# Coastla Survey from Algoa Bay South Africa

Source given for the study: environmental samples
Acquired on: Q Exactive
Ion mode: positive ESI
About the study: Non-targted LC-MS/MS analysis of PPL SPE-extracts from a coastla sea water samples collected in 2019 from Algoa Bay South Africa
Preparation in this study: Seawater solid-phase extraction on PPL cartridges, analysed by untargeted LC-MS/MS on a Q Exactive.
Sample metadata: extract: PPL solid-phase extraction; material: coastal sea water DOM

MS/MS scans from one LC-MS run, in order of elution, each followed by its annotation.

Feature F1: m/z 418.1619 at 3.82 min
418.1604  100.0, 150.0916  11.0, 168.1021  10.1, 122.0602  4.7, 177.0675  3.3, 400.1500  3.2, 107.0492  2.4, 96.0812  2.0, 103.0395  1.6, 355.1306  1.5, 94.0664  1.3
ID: Fragments: 168.1021 C9H14NO2+, 150.0916 C9H12NO+. Tentative: Deactyldoronine (C19H28ClNO7, [M+H]+), CC1CC(O)(C(C)Cl)C(=O)OC2CCN(C)CC=C(COC(=O)C1(C)O)C2=O, or a close isomer.

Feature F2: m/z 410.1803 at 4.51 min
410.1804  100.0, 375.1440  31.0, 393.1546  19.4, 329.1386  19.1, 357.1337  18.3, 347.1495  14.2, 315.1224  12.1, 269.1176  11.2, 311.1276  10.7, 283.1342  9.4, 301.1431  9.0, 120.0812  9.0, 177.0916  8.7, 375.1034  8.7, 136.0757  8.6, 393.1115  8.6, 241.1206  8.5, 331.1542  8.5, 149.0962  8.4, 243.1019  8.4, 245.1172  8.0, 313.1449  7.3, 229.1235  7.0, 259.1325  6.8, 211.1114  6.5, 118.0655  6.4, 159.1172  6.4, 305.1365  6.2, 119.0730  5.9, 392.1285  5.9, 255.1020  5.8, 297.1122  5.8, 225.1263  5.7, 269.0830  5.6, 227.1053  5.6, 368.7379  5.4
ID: Peaks explained: 393.1546 C20H25O8+, 375.1440 C20H23O7+. Composition C20H28NO8+; not identified further. Confidence 0.99.

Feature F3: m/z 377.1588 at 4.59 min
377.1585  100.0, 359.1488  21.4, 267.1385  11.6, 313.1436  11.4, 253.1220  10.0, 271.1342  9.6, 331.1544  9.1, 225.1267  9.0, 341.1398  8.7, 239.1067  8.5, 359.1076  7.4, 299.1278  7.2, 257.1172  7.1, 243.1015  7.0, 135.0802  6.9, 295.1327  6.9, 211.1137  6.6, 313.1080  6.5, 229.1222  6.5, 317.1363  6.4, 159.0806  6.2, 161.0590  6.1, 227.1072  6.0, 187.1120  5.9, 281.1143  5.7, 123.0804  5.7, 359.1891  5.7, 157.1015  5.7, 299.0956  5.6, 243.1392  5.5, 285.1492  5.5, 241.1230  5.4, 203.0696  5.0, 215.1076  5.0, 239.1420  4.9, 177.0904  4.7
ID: Main product ions: 359.1488 C20H23O6+, 313.1436 C19H21O4+, 267.1385 C18H19O2+. Likely formula C20H24O7 ([M+H]+, ion C20H25O7+). Confidence 0.73.
Candidates for C20H24O7 [M+H]+, with the chance of each: Ailanthone, C=C1C(O)C2(O)OCC34C(CC5C(C)=CC(=O)C(O)C5(C)C23)OC(=O)CC14, p=0.04; CC1C(=O)OC2CC34C5CC(C(C)(C)C)C36CC(=O)OC6OC4(C(=O)O5)C21, p=0.04; Shinjudilactone, CC1=CC(=O)C(O)C2(C)C1CC1OC(=O)CC3C(C)C4(O)C(=O)OCC13C42, p=0.04; none of these, p=0.88

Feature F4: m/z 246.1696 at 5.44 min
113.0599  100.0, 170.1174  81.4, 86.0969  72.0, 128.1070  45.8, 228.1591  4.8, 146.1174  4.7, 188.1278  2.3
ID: Main product ions: 170.1174 C9H16NO2+, 113.0599 C6H9O2+, 86.0969 C5H12N+. Composition C12H24NO4+; not identified further. Confidence 0.99.

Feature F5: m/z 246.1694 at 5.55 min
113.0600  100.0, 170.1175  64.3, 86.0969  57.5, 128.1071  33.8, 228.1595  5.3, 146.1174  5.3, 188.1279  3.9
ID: Fragments: 228.1595 C12H22NO3+, 170.1175 C9H16NO2+, 146.1174 C7H16NO2+, 128.1071 C7H14NO+, 113.0600 C6H9O2+, 86.0969 C5H12N+. Composition C12H24NO4+; not identified further. Confidence 0.99.

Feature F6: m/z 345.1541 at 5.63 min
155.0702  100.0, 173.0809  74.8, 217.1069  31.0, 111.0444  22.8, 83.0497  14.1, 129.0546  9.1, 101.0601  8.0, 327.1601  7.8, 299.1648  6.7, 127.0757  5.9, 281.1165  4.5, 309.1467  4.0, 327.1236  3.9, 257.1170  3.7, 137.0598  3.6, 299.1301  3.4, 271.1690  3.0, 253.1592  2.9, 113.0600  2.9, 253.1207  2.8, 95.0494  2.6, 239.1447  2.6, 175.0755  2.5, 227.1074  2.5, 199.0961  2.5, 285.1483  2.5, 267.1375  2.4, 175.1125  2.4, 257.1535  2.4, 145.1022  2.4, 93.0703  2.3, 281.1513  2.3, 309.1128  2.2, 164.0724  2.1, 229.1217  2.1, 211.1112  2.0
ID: Fragment formulas: 173.0809 C8H13O4+, 155.0702 C8H11O3+. Composition C16H25O8+; not identified further. Confidence 0.99.

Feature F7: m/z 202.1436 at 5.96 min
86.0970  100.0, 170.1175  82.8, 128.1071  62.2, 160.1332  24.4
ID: Assigned ions: 170.1175 C9H16NO2+, 128.1071 C7H14NO+, 86.0970 C5H12N+. Likely formula C10H19NO3 ([M+H]+, ion C10H20NO3+). Confidence 0.99.

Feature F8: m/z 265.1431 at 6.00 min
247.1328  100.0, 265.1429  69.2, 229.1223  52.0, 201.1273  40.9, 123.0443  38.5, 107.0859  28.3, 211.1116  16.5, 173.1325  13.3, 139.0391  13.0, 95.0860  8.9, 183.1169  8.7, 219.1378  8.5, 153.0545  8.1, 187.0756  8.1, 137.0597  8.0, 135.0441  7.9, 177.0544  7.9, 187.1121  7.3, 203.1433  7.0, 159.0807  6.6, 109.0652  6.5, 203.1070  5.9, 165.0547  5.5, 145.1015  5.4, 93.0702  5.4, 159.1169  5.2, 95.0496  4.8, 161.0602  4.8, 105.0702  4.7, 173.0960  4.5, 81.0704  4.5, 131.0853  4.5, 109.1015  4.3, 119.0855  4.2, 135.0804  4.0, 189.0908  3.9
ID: Fragment formulas: 247.1328 C15H19O3+, 229.1223 C15H17O2+, 211.1116 C15H15O+, 201.1273 C14H17O+, 123.0443 C7H7O2+, 107.0859 C8H11+. Likely formula C15H20O4 ([M+H]+, ion C15H21O4+). Confidence 0.96.

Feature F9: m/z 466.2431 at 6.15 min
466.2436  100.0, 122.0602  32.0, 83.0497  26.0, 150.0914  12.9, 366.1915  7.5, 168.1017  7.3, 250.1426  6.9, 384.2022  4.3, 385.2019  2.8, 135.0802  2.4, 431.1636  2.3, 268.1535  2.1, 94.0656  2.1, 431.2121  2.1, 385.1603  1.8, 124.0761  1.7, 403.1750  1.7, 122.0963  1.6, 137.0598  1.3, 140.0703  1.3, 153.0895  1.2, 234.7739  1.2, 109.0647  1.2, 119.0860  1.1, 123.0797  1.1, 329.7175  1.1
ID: Assigned ions: 150.0914 C9H12NO+, 122.0602 C7H8NO+, 83.0497 C5H7O+. Composition C24H36NO8+; not identified further. Confidence 0.92.

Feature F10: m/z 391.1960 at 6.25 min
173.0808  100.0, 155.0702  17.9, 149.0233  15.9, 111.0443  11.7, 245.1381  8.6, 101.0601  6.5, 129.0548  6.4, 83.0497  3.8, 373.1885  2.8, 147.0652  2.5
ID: Main product ions: 173.0808 C8H13O4+, 155.0702 C8H11O3+, 149.0233 C8H5O3+. Composition C18H31O9+; not identified further. Confidence 1.00.

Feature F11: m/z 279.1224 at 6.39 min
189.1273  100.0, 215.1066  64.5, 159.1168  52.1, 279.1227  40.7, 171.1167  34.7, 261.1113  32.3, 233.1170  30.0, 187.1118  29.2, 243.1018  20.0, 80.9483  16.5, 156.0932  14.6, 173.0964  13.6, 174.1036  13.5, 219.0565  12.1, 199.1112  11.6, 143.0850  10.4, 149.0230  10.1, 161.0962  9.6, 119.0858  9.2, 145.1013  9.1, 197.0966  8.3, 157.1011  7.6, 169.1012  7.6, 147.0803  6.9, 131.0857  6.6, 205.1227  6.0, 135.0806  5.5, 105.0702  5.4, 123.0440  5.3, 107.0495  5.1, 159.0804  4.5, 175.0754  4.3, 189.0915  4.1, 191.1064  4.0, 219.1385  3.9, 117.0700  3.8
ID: Fragment formulas: 215.1066 C14H15O2+, 189.1273 C13H17O+, 159.1168 C12H15+. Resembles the [M+H]+ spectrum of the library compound (CC1C(=O)OC2C1CCC1(C)C(=O)C(=O)C(O)C(C)C21, m/z 281.1384); the precursor differs by -H2. 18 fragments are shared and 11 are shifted. Ion C15H19O5+, neutral C15H18O5. Reads as two fewer hydrogens (one more ring or double bond). The formula is firmer than the structure.

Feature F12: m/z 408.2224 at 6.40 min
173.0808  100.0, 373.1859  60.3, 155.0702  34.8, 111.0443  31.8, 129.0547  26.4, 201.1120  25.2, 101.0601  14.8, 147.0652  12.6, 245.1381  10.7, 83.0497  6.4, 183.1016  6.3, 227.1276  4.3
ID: Assigned ions: 373.1859 C18H29O8+, 173.0808 C8H13O4+, 155.0702 C8H11O3+, 111.0443 C6H7O2+. Likely formula C18H30O9 ([M+NH4]+, ion C18H34NO9+). Confidence 1.00.
Candidates for C18H30O9 [M+NH4]+, with the chance of each: O=C(O)CCCCC(=O)OCCCCOC(=O)CCCCC(=O)OCCO (in silico), p=0.13; none of these, p=0.87

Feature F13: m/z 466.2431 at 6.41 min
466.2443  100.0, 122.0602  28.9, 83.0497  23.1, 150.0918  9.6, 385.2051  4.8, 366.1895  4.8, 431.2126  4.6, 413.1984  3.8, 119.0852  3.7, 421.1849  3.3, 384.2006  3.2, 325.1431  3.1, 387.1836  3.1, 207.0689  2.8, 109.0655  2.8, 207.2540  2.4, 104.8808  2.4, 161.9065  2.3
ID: Fragments: 413.1984 C24H29O6+, 150.0918 C9H12NO+, 122.0602 C7H8NO+, 83.0497 C5H7O+. Composition C24H36NO8+; not identified further. Confidence 0.92.

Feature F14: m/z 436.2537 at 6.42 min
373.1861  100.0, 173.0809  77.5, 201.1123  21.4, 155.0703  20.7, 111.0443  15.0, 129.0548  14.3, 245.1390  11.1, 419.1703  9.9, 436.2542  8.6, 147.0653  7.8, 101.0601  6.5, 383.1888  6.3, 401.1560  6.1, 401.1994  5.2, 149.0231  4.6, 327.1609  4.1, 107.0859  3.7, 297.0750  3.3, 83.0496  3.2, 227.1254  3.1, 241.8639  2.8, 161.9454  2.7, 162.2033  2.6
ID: Fragment formulas: 373.1861 C18H29O8+, 173.0809 C8H13O4+. Likely formula C20H34O9 ([M+NH4]+, ion C20H38NO9+). Confidence 0.93.

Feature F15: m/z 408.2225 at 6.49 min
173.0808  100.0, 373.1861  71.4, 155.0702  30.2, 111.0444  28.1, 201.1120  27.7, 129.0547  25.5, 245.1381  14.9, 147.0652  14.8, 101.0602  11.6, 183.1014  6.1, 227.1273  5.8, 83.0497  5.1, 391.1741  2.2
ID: Fragment formulas: 373.1861 C18H29O8+, 173.0808 C8H13O4+, 155.0702 C8H11O3+. Likely formula C18H30O9 ([M+NH4]+, ion C18H34NO9+). Confidence 1.00.
Candidates for C18H30O9 [M+NH4]+, with the chance of each: O=C(O)CCCCC(=O)OCCCCOC(=O)CCCCC(=O)OCCO (in silico), p=0.13; none of these, p=0.87

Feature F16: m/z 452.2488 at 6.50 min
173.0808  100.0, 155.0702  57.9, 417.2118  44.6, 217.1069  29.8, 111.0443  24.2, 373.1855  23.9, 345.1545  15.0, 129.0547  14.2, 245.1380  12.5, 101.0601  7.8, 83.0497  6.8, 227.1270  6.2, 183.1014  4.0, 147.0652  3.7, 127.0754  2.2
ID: Fragment formulas: 417.2118 C20H33O9+, 173.0808 C8H13O4+, 155.0702 C8H11O3+. Likely formula C20H34O10 ([M+NH4]+, ion C20H38NO10+). Confidence 0.99.

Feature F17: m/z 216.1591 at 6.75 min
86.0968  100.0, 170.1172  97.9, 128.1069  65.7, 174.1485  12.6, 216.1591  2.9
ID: Fragment formulas: 170.1172 C9H16NO2+, 86.0968 C5H12N+. Best structure, with high confidence: Ethyl 3-(N-butylacetamido)propionate, CCCCN(CCC(=O)OCC)C(C)=O (C11H21NO3, [M+H]+). Confidence 0.96.
Candidates for C11H21NO3 [M+H]+, with the chance of each: Ethyl 3-(N-butylacetamido)propionate, CCCCN(CCC(=O)OCC)C(C)=O, p=0.96; none of these, p=0.04

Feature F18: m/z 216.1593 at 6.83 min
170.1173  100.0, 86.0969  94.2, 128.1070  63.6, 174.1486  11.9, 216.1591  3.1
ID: Main product ions: 170.1173 C9H16NO2+, 86.0969 C5H12N+. Best structure, with high confidence: Ethyl 3-(N-butylacetamido)propionate, CCCCN(CCC(=O)OCC)C(C)=O (C11H21NO3, [M+H]+). Confidence 0.96.
Candidates for C11H21NO3 [M+H]+, with the chance of each: Ethyl 3-(N-butylacetamido)propionate, CCCCN(CCC(=O)OCC)C(C)=O, p=0.96; none of these, p=0.04
